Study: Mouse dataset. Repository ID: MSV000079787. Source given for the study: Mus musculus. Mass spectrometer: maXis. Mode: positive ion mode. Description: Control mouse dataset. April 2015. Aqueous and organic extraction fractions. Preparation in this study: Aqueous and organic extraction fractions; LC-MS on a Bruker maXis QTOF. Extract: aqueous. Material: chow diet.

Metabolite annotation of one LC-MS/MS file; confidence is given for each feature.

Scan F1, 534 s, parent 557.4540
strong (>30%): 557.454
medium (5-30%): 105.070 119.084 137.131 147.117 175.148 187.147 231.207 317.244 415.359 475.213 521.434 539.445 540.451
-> Tentative composition C36H61O4+.
Annotated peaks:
  m/z 557.454 C36H61O4+ (precursor)
  m/z 540.451 C36H60O3+•
  m/z 539.445 C36H59O3+ loss of H2O
  m/z 521.434 C36H57O2+ loss of 2 H2O
  m/z 415.359 C28H47O2+
  m/z 317.244 C21H33O2+
  m/z 187.147 C14H19+
  m/z 175.148 C13H19+
  m/z 147.117 C11H15+
  m/z 137.131 C10H17+
  m/z 119.084 C9H11+
  m/z 105.070 C8H9+

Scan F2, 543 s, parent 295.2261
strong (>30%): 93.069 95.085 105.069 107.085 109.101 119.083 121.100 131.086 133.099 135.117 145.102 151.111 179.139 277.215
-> Ion formula C18H31O3+; adduct and structure open.
Annotated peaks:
  m/z 277.215 C18H29O2+ loss of H2O
  m/z 151.111 C10H15O+
  m/z 135.117 C10H15+
  m/z 131.086 C10H11+
  m/z 121.100 C9H13+
  m/z 109.101 C8H13+
  m/z 107.085 C8H11+
  m/z 105.069 C8H9+
  m/z 95.085 C7H11+
  m/z 93.069 C7H9+

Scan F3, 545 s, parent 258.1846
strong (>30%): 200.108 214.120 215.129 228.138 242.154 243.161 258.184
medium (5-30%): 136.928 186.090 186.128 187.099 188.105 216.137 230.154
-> Ion formula C17H24NO+; adduct and structure open.
Annotated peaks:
  m/z 258.184 C17H24NO+ (precursor)
  m/z 243.161 C16H21NO+•
  m/z 242.154 C16H20NO+ loss of CH4
  m/z 230.154 C15H20NO+ loss of C2H4
  m/z 228.138 C15H18NO+ loss of C2H6
  m/z 216.137 C14H18NO+ loss of C3H6
  m/z 215.129 C14H17NO+•
  m/z 188.105 C12H14NO+ loss of C5H10
  m/z 187.099 C12H13NO+•
  m/z 186.128 C13H16N+ loss of C4H8O
  m/z 186.090 C12H12NO+ loss of C5H12

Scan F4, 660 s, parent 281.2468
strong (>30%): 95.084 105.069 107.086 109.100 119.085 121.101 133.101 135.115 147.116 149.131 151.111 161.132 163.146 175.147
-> Tentative: FA 18:2 (C18H32O2, [M+H]+).
Annotated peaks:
  m/z 163.146 C12H19+
  m/z 151.111 C10H15O+
  m/z 149.131 C11H17+
  m/z 147.116 C11H15+
  m/z 135.115 C10H15+
  m/z 133.101 C10H13+
  m/z 121.101 C9H13+
  m/z 119.085 C9H11+
  m/z 109.100 C8H13+
  m/z 107.086 C8H11+
  m/z 105.069 C8H9+
  m/z 95.084 C7H11+

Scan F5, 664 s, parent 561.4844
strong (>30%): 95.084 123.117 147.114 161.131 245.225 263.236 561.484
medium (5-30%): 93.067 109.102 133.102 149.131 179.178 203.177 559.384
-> Ion formula C36H65O4+; adduct and structure open.
Annotated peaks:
  m/z 561.484 C36H65O4+ (precursor)
  m/z 263.236 C18H31O+
  m/z 245.225 C18H29+
  m/z 203.177 C15H23+
  m/z 179.178 C13H23+
  m/z 133.102 C10H13+
  m/z 123.117 C9H15+
  m/z 95.084 C7H11+

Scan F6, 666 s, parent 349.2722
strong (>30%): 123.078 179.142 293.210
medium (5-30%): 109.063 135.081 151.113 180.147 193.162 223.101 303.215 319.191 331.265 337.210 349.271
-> Ion formula C22H37O3+; adduct and structure open.
Possible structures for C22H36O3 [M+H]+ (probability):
  CCCC=Cc1oc(CCCCCCCCCCC(=O)O)c(C)c1C 0.32
  12,15-Epoxy-13,14-dimethyleicosa-10,12,14-trienoic acid, CCCCCc1oc(C=CCCCCCCCCC(=O)O)c(C)c1C 0.23
  none of these 0.45
Annotated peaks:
  m/z 349.271 C22H37O3+ (precursor)
  m/z 293.210 C18H29O3+ loss of C4H8
  m/z 179.142 C12H19O+
  m/z 135.081 C9H11O+

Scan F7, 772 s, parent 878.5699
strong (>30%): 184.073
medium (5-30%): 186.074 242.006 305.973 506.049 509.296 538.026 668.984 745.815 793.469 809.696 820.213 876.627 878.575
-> Fragments are those of a phosphatidylcholine. Mass fits PC 44:12, C52H80NO8P, as [M+H]+.
Annotated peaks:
  m/z 878.575 C52H81NO8P+ (precursor)
  m/z 793.469 C46H68NO8P+•
  m/z 242.006 C5H9NO8P+
  m/z 184.073 C5H15NO4P+

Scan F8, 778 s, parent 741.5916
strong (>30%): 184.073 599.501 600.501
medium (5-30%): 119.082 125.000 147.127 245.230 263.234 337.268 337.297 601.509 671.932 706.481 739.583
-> Formula only (level 4): ion C42H82N2O6P+; adduct uncertain.
Annotated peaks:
  m/z 184.073 C5H15NO4P+
  m/z 125.000 C2H6O4P+
  m/z 119.082 C4H11N2O2+

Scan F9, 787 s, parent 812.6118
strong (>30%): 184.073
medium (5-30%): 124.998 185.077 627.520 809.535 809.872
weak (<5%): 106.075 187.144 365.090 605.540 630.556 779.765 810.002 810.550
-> phosphatidylcholine; PC 38:3; C46H86NO8P; [M+H]+. Only the total of carbons and double bonds is known.
Annotated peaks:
  m/z 184.073 C5H15NO4P+
  m/z 124.998 C2H6O4P+
